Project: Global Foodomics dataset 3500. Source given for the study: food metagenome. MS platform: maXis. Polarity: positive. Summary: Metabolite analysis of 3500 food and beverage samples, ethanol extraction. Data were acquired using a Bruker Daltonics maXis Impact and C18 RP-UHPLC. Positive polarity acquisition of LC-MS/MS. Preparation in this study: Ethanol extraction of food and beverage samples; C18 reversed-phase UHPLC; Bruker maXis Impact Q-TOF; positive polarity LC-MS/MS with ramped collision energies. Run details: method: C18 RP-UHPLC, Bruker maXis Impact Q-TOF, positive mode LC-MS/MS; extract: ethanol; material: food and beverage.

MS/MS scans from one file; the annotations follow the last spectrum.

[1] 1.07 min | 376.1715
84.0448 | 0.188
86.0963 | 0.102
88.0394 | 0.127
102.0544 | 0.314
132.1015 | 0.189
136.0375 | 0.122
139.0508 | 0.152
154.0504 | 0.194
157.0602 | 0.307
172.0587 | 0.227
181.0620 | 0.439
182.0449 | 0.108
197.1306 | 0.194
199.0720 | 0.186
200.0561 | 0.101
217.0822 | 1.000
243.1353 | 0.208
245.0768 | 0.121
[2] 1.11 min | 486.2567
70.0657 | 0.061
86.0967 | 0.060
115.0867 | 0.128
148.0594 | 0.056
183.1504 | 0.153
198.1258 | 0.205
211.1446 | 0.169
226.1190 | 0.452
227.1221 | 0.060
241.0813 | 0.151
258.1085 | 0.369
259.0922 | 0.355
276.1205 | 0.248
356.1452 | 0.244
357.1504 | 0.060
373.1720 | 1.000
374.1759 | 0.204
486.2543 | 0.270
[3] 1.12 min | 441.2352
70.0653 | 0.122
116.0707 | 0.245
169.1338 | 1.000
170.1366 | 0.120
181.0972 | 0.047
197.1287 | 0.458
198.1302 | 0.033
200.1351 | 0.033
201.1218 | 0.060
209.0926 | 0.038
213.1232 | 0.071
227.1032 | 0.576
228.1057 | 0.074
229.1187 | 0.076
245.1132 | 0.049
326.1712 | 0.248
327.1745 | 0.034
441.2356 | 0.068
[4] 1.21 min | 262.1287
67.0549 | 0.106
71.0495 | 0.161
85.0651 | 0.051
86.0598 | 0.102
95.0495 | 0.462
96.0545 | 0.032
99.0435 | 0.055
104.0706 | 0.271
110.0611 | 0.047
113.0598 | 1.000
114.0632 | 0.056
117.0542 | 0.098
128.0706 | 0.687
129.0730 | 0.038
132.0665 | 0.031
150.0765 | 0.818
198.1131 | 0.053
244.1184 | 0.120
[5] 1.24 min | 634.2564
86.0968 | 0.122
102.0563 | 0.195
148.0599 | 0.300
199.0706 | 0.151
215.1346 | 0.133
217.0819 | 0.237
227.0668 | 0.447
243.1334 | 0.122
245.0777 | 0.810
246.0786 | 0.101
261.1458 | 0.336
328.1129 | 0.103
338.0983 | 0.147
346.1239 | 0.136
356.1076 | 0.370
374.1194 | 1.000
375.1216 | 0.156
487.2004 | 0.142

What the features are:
1 (376.1715): C15H26N3O8+; most likely C15H25N3O8 as [M+H]+. No structure assigned. Class: Polypeptides.
Chance of each structure for C15H25N3O8 [M+H]+: Asp-Glu-Leu, CC(C)CC(NC(=O)C(CCC(=O)O)NC(=O)C(N)CC(=O)O)C(=O)O 0.10 | Asp-Glu-Ile, CCC(C)C(NC(=O)C(CCC(=O)O)NC(=O)C(N)CC(=O)O)C(=O)O 0.07 | Glu-Asp-Ile, CCC(C)C(NC(=O)C(CC(=O)O)NC(=O)C(N)CCC(=O)O)C(=O)O 0.04 | other 0.79
2 (486.2567): C21H36N5O8+; most likely C21H35N5O8 as [M+H]+. No structure assigned. Class: Polypeptides.
Chance of each structure for C21H35N5O8 [M+H]+: CCC(C)C(N)C(=O)N1CCCC1C(=O)NC(CCC(N)=O)C(=O)NC(CCC(=O)O)C(=O)O (in silico) 0.11 | CC(C)CC(N)C(=O)N1CCCC1C(=O)NC(CCC(N)=O)C(=O)NC(CCC(=O)O)C(=O)O (in silico) 0.06 | other 0.83
3 (441.2352): C20H33N4O7+; most likely C20H32N4O7 as [M+H]+. No structure assigned. Class: Polypeptides.
Chance of each structure for C20H32N4O7 [M+H]+: CC(C)C(NC(=O)C1CCCN1)C(=O)NC(CCC(=O)O)C(=O)N1CCCC1C(=O)O (in silico) 0.22 | other 0.78
4 (262.1287): C11H20NO6+; most likely C11H19NO6 as [M+H]+. No structure assigned.
Chance of each structure for C11H19NO6 [M+H]+: CC(=CC(=O)N(O)CCCC(O)C(=O)O)CCO (in silico) 0.16 | other 0.84
5 (634.2564): C25H40N5O14+; most likely C25H39N5O14 as [M+H]+. No structure assigned. Class: Polypeptides.
